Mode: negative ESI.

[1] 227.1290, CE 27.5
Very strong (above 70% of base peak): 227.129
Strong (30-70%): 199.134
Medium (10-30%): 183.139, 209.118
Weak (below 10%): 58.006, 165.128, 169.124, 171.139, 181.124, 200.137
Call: Composition C12H19O4-; not identified further.
Annotated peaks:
  165.128: C11H17O- loss of CH2O3
  171.139: C10H19O2- loss of C2O2
  181.124: C11H17O2- loss of CH2O2
  183.139: C11H19O2- loss of CO2
  199.134: C11H19O3- loss of CO
  209.118: C12H17O3- loss of H2O
  227.129: C12H19O4- (precursor)

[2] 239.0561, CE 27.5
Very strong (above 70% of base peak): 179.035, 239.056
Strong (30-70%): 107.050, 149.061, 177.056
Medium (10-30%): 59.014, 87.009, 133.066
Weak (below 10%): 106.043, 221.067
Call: C11H12O6, seen as [M-H]-. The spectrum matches Eucomic acid, c1cc(O)ccc1CC(O)(CC(=O)O)C(=O)O (MSI level 2). Compound class: Phenylpropanoids and polyketides > Phenylpropanoic acids.
Annotated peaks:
  87.009: C3H3O3- loss of C8H8O3
  107.050: C7H7O- from *Cc1ccc(O)cc1
  133.066: C9H9O- loss of C2H2O5
  149.061: C9H9O2- loss of C2H2O4
  177.056: C10H9O3- loss of CH2O3
  179.035: C9H7O4- from *C(O)(Cc1ccc(O)cc1)C(=O)O
  239.056: C11H11O6- (precursor)

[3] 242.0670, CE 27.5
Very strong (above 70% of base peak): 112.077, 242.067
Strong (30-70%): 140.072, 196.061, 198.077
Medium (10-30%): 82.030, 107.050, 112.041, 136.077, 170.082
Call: Composition C10H12NO6-; not identified further.
Annotated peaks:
  82.030: C4H4NO- loss of C6H8O5
  107.050: C7H7O- loss of C3H5NO5
  112.041: C5H6NO2- loss of C5H6O4
  112.077: C6H10NO- loss of C4H2O5
  136.077: C8H10NO- loss of C2H2O5
  140.072: C7H10NO2- loss of C3H2O4
  170.082: C8H12NO3- loss of C2O3
  196.061: C9H10NO4- loss of CH2O2
  198.077: C9H12NO4- loss of CO2
  242.067: C10H12NO6- (precursor)

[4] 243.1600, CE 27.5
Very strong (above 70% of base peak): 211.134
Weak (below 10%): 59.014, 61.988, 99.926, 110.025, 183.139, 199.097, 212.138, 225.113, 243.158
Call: C13H23O4-; most likely C13H24O4 as [M-H]-. No structure assigned.
Annotated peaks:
  183.139: C11H19O2- loss of C2H4O2
  211.134: C12H19O3- loss of CH4O
  243.158: C13H23O4- (precursor)
Candidates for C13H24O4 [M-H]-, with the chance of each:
  12-methoxy-12-oxododecanoic acid, COC(=O)CCCCCCCCCCC(=O)O 0.19
  something else 0.81

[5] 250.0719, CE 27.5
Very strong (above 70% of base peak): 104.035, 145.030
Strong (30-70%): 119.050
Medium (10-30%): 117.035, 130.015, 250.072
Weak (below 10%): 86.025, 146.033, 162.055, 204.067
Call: Composition C12H12NO5-; not identified further.
Annotated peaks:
  104.035: C3H6NO3- loss of C9H6O2
  117.035: C8H5O- loss of C4H7NO4
  119.050: C8H7O- loss of C4H5NO4
  130.015: C4H4NO4- loss of C8H8O
  145.030: C9H5O2- loss of C3H7NO3
  250.072: C12H12NO5- (precursor)

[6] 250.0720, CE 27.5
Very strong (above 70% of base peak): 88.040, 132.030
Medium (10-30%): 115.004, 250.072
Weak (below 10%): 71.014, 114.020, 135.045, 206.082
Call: Composition C12H12NO5-; not identified further.
Annotated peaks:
  71.014: C3H3O2- loss of C9H9NO3
  88.040: C3H6NO2- loss of C9H6O3
  114.020: C4H4NO3- loss of C8H8O2
  115.004: C4H3O4- loss of C8H9NO
  132.030: C4H6NO4- loss of C8H6O
  135.045: C8H7O2- loss of C4H5NO3
  250.072: C12H12NO5- (precursor)

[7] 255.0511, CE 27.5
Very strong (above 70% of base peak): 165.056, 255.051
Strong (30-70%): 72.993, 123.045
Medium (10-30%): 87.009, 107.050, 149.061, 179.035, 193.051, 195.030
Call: Level 2: Piscidic Acid | C11H12O7 | [M-H]- | O=C(O)C(O)C(O)(Cc1ccc(O)cc1)C(=O)O.
Annotated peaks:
  72.993: C2HO3- loss of C9H10O4
  87.009: C3H3O3- loss of C8H8O4
  107.050: C7H7O- from *Cc1ccc(O)cc1
  123.045: C7H7O2- loss of C4H4O5
  149.061: C9H9O2- loss of C2H2O5
  165.056: C9H9O3- loss of C2H2O4
  179.035: C9H7O4- from *C(O)(Cc1ccc(O)cc1)C(=O)O
  193.051: C10H9O4- loss of CH2O3
  255.051: C11H11O7- (precursor)

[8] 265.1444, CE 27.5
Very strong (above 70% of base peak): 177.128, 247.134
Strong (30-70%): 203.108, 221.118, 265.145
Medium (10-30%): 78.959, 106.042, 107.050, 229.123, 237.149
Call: Composition C15H21O4-; not identified further.
Annotated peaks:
  106.042: C7H6O-•
  107.050: C7H7O- loss of C8H14O3
  177.128: C12H17O- loss of C3H4O3
  203.108: C13H15O2- loss of C2H6O2
  221.118: C13H17O3- loss of C2H4O
  237.149: C14H21O3- loss of CO
  247.134: C15H19O3- loss of H2O
  265.145: C15H21O4- (precursor)

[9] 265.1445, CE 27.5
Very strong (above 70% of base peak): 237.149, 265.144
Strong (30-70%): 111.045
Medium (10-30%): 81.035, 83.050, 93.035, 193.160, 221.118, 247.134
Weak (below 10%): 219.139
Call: Composition C15H21O4-; not identified further.
Annotated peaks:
  81.035: C5H5O- loss of C10H16O3
  83.050: C5H7O- loss of C10H14O3
  93.035: C6H5O- loss of C9H16O3
  111.045: C6H7O2- loss of C9H14O2
  193.160: C13H21O- loss of C2O3
  219.139: C14H19O2- loss of CH2O2
  221.118: C13H17O3- loss of C2H4O
  237.149: C14H21O3- loss of CO
  247.134: C15H19O3- loss of H2O
  265.144: C15H21O4- (precursor)

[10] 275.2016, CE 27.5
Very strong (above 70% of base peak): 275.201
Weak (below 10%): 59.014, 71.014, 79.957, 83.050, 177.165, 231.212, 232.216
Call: Composition C18H27O2-; not identified further.
Annotated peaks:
  59.014: C2H3O2-
  71.014: C3H3O2-
  83.050: C5H7O- loss of C13H20O
  177.165: C13H21- loss of C5H6O2
  231.212: C17H27- loss of CO2
  275.201: C18H27O2- (precursor)

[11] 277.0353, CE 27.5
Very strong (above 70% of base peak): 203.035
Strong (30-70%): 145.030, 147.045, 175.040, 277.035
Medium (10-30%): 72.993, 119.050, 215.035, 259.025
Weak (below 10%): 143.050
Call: C13H9O7-; most likely C13H10O7 as [M-H]-. No structure assigned.
Annotated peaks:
  72.993: C2HO3-
  143.050: C10H7O- loss of C3H2O6
  145.030: C9H5O2- loss of C4H4O5
  147.045: C9H7O2- loss of C4H2O5
  175.040: C10H7O3- loss of C3H2O4
  203.035: C11H7O4- loss of C2H2O3
  215.035: C12H7O4- loss of CH2O3
  277.035: C13H9O7- (precursor)

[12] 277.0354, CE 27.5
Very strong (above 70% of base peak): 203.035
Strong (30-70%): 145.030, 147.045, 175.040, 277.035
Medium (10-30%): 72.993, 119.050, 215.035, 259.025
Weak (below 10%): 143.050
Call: C13H9O7-; most likely C13H10O7 as [M-H]-. No structure assigned.
Annotated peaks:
  72.993: C2HO3-
  143.050: C10H7O- loss of C3H2O6
  145.030: C9H5O2- loss of C4H4O5
  147.045: C9H7O2- loss of C4H2O5
  175.040: C10H7O3- loss of C3H2O4
  203.035: C11H7O4- loss of C2H2O3
  215.035: C12H7O4- loss of CH2O3
  259.025: C13H7O6- loss of H2O
  277.035: C13H9O7- (precursor)

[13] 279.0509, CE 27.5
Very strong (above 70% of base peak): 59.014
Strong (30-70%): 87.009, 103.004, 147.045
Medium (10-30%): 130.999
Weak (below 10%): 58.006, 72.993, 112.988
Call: Composition C13H11O7-; not identified further. Class: Cinnamic acids and derivatives.
Annotated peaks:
  59.014: C2H3O2-
  87.009: C3H3O3- loss of C10H8O4
  103.004: C3H3O4- loss of C10H8O3
  130.999: C4H3O5- loss of C9H8O2
  147.045: C9H7O2- loss of C4H4O5

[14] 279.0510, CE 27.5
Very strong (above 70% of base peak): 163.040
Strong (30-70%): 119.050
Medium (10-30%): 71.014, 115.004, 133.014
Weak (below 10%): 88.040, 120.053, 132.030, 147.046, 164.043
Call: C13H11O7-; most likely C13H12O7 as [M-H]-. No structure assigned. Class: Cinnamic acids and derivatives.
Annotated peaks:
  71.014: C3H3O2-
  115.004: C4H3O4- loss of C9H8O3
  119.050: C8H7O- loss of C5H4O6
  133.014: C4H5O5- loss of C9H6O2
  163.040: C9H7O3- loss of C4H4O4
Candidates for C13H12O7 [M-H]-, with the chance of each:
  2-(p-coumaroyl)malic acid, O=C(O)CC(OC(=O)C=Cc1ccc(O)cc1)C(=O)O 0.45
  something else 0.55

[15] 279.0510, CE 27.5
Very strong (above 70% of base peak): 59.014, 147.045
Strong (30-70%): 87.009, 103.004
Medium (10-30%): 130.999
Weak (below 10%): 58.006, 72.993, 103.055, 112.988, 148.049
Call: Composition C13H11O7-; not identified further. Class: Cinnamic acids and derivatives.
Annotated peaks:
  59.014: C2H3O2-
  72.993: C2HO3-
  87.009: C3H3O3- loss of C10H8O4
  103.004: C3H3O4- loss of C10H8O3
  103.055: C8H7- loss of C5H4O7
  130.999: C4H3O5- loss of C9H8O2
  147.045: C9H7O2- loss of C4H4O5

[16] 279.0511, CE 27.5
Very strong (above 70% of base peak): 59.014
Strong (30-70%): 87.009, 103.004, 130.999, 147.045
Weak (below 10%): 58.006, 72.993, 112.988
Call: Composition C13H11O7-; not identified further.
Annotated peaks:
  59.014: C2H3O2-
  72.993: C2HO3-
  87.009: C3H3O3- loss of C10H8O4
  103.004: C3H3O4- loss of C10H8O3
  112.988: C4HO4- loss of C9H10O3
  130.999: C4H3O5- loss of C9H8O2
  147.045: C9H7O2- loss of C4H4O5

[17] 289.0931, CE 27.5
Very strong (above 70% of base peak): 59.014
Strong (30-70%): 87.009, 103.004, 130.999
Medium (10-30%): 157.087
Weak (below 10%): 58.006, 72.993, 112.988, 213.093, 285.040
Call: Composition C12H17O8-; not identified further.
Annotated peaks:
  59.014: C2H3O2-
  72.993: C2HO3-
  87.009: C3H3O3-
  103.004: C3H3O4- loss of C9H14O4
  130.999: C4H3O5- loss of C8H14O3
  157.087: C8H13O3- loss of C4H4O5

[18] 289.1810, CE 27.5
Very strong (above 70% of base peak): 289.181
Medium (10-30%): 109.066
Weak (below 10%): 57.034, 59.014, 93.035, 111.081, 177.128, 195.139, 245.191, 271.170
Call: Composition C18H25O3-; not identified further. Class: Fatty Acyls.
Annotated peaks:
  57.034: C3H5O-
  59.014: C2H3O2-
  93.035: C6H5O- loss of C12H20O2
  109.066: C7H9O- loss of C11H16O2
  111.081: C7H11O- loss of C11H14O2
  177.128: C12H17O- loss of C6H8O2
  195.139: C12H19O2- loss of C6H6O
  245.191: C17H25O- loss of CO2
  271.170: C18H23O2- loss of H2O
  289.181: C18H25O3- (precursor)

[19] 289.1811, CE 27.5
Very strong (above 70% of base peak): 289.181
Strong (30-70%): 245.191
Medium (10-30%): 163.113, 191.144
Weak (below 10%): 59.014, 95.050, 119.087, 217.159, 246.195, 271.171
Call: Composition C18H25O3-; not identified further.
Annotated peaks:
  59.014: C2H3O2-
  95.050: C6H7O- loss of C12H18O2
  119.087: C9H11- loss of C9H14O3
  163.113: C11H15O- loss of C7H10O2
  191.144: C13H19O- loss of C5H6O2
  217.159: C15H21O- loss of C3H4O2
  245.191: C17H25O- loss of CO2
  271.171: C18H23O2- loss of H2O
  289.181: C18H25O3- (precursor)

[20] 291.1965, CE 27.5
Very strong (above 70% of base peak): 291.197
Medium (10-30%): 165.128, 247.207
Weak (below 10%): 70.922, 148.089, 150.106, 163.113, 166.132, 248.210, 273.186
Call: Composition C18H27O3-; not identified further. Class: Fatty Acyls.
Annotated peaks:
  163.113: C11H15O- loss of C7H12O2
  165.128: C11H17O- loss of C7H10O2
  247.207: C17H27O- loss of CO2
  273.186: C18H25O2- loss of H2O
  291.197: C18H27O3- (precursor)

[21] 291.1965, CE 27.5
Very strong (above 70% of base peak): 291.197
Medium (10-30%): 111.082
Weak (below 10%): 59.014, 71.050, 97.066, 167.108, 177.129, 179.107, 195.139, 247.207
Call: Composition C18H27O3-; not identified further.
Annotated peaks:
  59.014: C2H3O2-
  71.050: C4H7O-
  97.066: C6H9O- loss of C12H18O2
  111.082: C7H11O- loss of C11H16O2
  167.108: C10H15O2- loss of C8H12O
  177.129: C12H17O- loss of C6H10O2
  179.107: C11H15O2- loss of C7H12O
  195.139: C12H19O2- loss of C6H8O
  247.207: C17H27O- loss of CO2
  291.197: C18H27O3- (precursor)

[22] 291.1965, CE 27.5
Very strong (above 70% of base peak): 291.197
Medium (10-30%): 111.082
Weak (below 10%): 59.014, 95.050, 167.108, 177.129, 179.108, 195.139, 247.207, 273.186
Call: Composition C18H27O3-; not identified further. Class: Fatty Acyls.
Annotated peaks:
  59.014: C2H3O2-
  95.050: C6H7O- loss of C12H20O2
  111.082: C7H11O- loss of C11H16O2
  167.108: C10H15O2- loss of C8H12O
  177.129: C12H17O- loss of C6H10O2
  179.108: C11H15O2- loss of C7H12O
  195.139: C12H19O2- loss of C6H8O
  247.207: C17H27O- loss of CO2
  273.186: C18H25O2- loss of H2O
  291.197: C18H27O3- (precursor)

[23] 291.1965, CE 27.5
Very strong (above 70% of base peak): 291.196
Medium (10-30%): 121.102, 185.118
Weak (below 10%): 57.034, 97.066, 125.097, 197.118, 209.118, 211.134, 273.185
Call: Composition C18H27O3-; not identified further.
Annotated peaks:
  57.034: C3H5O-
  97.066: C6H9O- loss of C12H18O2
  121.102: C9H13- loss of C9H14O3
  125.097: C8H13O- loss of C10H14O2
  185.118: C10H17O3- loss of C8H10
  197.118: C11H17O3- loss of C7H10
  209.118: C12H17O3- loss of C6H10
  211.134: C12H19O3- loss of C6H8
  291.196: C18H27O3- (precursor)

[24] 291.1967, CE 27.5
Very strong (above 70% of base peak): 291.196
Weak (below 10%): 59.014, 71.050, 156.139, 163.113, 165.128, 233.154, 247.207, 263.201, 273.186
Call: Composition C18H27O3-; not identified further.
Annotated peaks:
  59.014: C2H3O2-
  71.050: C4H7O-
  163.113: C11H15O- loss of C7H12O2
  165.128: C11H17O- loss of C7H10O2
  233.154: C15H21O2- loss of C3H6O
  247.207: C17H27O- loss of CO2
  273.186: C18H25O2- loss of H2O
  291.196: C18H27O3- (precursor)

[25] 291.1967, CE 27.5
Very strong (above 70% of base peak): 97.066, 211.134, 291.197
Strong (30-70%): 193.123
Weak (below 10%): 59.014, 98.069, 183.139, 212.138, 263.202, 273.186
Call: Composition C18H27O3-; not identified further.
Annotated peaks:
  59.014: C2H3O2-
  97.066: C6H9O- loss of C12H18O2
  183.139: C11H19O2- loss of C7H8O
  193.123: C12H17O2- loss of C6H10O
  211.134: C12H19O3- loss of C6H8
  263.202: C17H27O2- loss of CO
  273.186: C18H25O2- loss of H2O
  291.197: C18H27O3- (precursor)

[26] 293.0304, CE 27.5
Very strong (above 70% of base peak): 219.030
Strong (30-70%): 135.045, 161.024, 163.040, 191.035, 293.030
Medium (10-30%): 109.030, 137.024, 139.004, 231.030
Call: C13H9O8-; most likely C13H10O8 as [M-H]-. No structure assigned.
Annotated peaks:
  109.030: C6H5O2- loss of C7H4O6
  137.024: C7H5O3- loss of C6H4O5
  161.024: C9H5O3- loss of C4H4O5
  163.040: C9H7O3- loss of C4H2O5
  191.035: C10H7O4- loss of C3H2O4
  219.030: C11H7O5- loss of C2H2O3
  231.030: C12H7O5- loss of CH2O3
  293.030: C13H9O8- (precursor)
Candidates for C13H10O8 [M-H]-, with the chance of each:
  O=C1OC2(C=Cc3ccc(O)c(O)c3)C=C(O)C1(O)OO2 0.35
  something else 0.65

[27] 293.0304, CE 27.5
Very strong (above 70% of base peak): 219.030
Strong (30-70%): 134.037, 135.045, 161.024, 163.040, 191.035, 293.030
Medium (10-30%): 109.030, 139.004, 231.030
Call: C13H9O8-; most likely C13H10O8 as [M-H]-. No structure assigned.
Annotated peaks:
  109.030: C6H5O2- loss of C7H4O6
  134.037: C8H6O2-•
  161.024: C9H5O3- loss of C4H4O5
  163.040: C9H7O3- loss of C4H2O5
  191.035: C10H7O4- loss of C3H2O4
  219.030: C11H7O5- loss of C2H2O3
  231.030: C12H7O5- loss of CH2O3
  293.030: C13H9O8- (precursor)
Candidates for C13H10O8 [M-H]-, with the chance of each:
  O=C1OC2(C=Cc3ccc(O)c(O)c3)C=C(O)C1(O)OO2 0.35
  something else 0.65

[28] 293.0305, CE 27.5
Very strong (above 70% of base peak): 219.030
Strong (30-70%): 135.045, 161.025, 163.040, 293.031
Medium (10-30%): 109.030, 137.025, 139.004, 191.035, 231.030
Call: C13H9O8-; most likely C13H10O8 as [M-H]-. No structure assigned.
Annotated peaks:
  109.030: C6H5O2- loss of C7H4O6
  137.025: C7H5O3- loss of C6H4O5
  161.025: C9H5O3- loss of C4H4O5
  163.040: C9H7O3- loss of C4H2O5
  191.035: C10H7O4- loss of C3H2O4
  219.030: C11H7O5- loss of C2H2O3
  231.030: C12H7O5- loss of CH2O3
  293.031: C13H9O8- (precursor)
Candidates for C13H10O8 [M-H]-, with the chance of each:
  O=C1OC2(C=Cc3ccc(O)c(O)c3)C=C(O)C1(O)OO2 0.35
  something else 0.65

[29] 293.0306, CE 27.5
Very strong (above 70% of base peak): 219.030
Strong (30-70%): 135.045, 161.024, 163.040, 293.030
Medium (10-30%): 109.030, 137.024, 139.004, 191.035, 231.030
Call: C13H9O8-; most likely C13H10O8 as [M-H]-. No structure assigned.
Annotated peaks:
  109.030: C6H5O2- loss of C7H4O6
  137.024: C7H5O3- loss of C6H4O5
  161.024: C9H5O3- loss of C4H4O5
  163.040: C9H7O3- loss of C4H2O5
  191.035: C10H7O4- loss of C3H2O4
  219.030: C11H7O5- loss of C2H2O3
  231.030: C12H7O5- loss of CH2O3
  293.030: C13H9O8- (precursor)
Candidates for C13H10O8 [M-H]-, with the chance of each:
  O=C1OC2(C=Cc3ccc(O)c(O)c3)C=C(O)C1(O)OO2 0.35
  something else 0.65

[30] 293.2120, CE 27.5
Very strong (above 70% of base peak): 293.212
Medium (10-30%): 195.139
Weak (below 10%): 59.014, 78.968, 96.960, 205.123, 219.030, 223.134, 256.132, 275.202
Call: Composition C18H29O3-; not identified further. Class: Fatty Acyls.
Annotated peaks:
  59.014: C2H3O2-
  195.139: C12H19O2- loss of C6H10O
  223.134: C13H19O3- loss of C5H10
  275.202: C18H27O2- loss of H2O
  293.212: C18H29O3- (precursor)

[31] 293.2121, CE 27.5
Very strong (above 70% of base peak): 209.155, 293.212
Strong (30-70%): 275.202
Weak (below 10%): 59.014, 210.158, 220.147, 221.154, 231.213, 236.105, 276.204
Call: Composition C18H29O3-; not identified further. Class: Fatty Acyls.
Annotated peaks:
  209.155: C13H21O2- loss of C5H8O
  275.202: C18H27O2- loss of H2O
  293.212: C18H29O3- (precursor)

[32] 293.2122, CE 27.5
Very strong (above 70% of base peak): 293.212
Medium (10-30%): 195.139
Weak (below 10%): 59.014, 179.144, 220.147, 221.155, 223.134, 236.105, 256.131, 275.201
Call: Composition C18H29O3-; not identified further. Class: Fatty Acyls.
Annotated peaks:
  59.014: C2H3O2-
  179.144: C12H19O- loss of C6H10O2
  195.139: C12H19O2- loss of C6H10O
  220.147: C14H20O2-•
  221.155: C14H21O2- loss of C4H8O
  223.134: C13H19O3- loss of C5H10
  275.201: C18H27O2- loss of H2O
  293.212: C18H29O3- (precursor)

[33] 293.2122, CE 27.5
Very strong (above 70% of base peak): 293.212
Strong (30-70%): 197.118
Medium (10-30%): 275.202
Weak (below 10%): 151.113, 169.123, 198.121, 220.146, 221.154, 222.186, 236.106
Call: Composition C18H29O3-; not identified further. Class: Fatty Acyls.
Annotated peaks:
  151.113: C10H15O- loss of C8H14O2
  169.123: C10H17O2- loss of C8H12O
  197.118: C11H17O3- loss of C7H12
  275.202: C18H27O2- loss of H2O
  293.212: C18H29O3- (precursor)

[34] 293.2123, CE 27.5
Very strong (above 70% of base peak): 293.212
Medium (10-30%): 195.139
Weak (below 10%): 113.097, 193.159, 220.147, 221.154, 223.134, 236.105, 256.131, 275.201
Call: Composition C18H29O3-; not identified further. Class: Fatty Acyls.
Annotated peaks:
  113.097: C7H13O- loss of C11H16O2
  193.159: C13H21O- loss of C5H8O2
  195.139: C12H19O2- loss of C6H10O
  220.147: C14H20O2-•
  221.154: C14H21O2- loss of C4H8O
  223.134: C13H19O3- loss of C5H10
  275.201: C18H27O2- loss of H2O
  293.212: C18H29O3- (precursor)

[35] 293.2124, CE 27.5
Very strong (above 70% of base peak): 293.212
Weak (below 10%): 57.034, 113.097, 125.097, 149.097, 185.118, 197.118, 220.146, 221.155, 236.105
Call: Composition C18H29O3-; not identified further. Class: Fatty Acyls.
Annotated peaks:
  57.034: C3H5O-
  113.097: C7H13O- loss of C11H16O2
  125.097: C8H13O- loss of C10H16O2
  149.097: C10H13O- loss of C8H16O2
  185.118: C10H17O3- loss of C8H12
  197.118: C11H17O3- loss of C7H12
  220.146: C14H20O2-•
  221.155: C14H21O2- loss of C4H8O
  293.212: C18H29O3- (precursor)

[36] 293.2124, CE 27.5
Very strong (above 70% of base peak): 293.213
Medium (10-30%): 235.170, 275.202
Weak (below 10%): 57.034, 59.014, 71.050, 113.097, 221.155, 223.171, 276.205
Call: Composition C18H29O3-; not identified further. Class: Fatty Acyls.
Annotated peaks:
  57.034: C3H5O-
  59.014: C2H3O2-
  71.050: C4H7O-
  113.097: C7H13O- loss of C11H16O2
  221.155: C14H21O2- loss of C4H8O
  223.171: C14H23O2- loss of C4H6O
  235.170: C15H23O2- loss of C3H6O
  275.202: C18H27O2- loss of H2O
  293.213: C18H29O3- (precursor)

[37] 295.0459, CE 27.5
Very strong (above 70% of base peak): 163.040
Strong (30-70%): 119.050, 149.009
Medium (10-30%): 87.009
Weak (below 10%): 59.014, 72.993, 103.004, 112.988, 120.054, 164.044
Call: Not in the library, but it fragments like caftaric acid (O=C(C=Cc1ccc(O)c(O)c1)OC(C(=O)O)C(O)C(=O)O) offset by -15.9949 = -O. Formula C13H12O8, [M-H]-. Reads as one oxygen fewer (a deoxy form). The formula is firmer than the structure.
Annotated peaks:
  59.014: C2H3O2-
  72.993: C2HO3-
  87.009: C3H3O3-
  103.004: C3H3O4- loss of C10H8O4
  112.988: C4HO4- loss of C9H10O4
  119.050: C8H7O- loss of C5H4O7
  149.009: C4H5O6- loss of C9H6O2
  163.040: C9H7O3- loss of C4H4O5

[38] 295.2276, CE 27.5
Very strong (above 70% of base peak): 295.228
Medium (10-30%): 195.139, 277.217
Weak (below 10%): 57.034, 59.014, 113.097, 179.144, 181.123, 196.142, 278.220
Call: Composition C18H31O3-; not identified further. Class: Fatty Acyls.
Annotated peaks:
  57.034: C3H5O-
  59.014: C2H3O2-
  113.097: C7H13O- loss of C11H18O2
  179.144: C12H19O- loss of C6H12O2
  195.139: C12H19O2- loss of C6H12O
  277.217: C18H29O2- loss of H2O
  295.228: C18H31O3- (precursor)

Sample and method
Organism listed for the study: Pterocarpus macrocarpus
Mass spectrometer: Q Exactive
Title: Reference metabolome of Pterocarpus macrocarpus, several tissues, redundant spectra removed
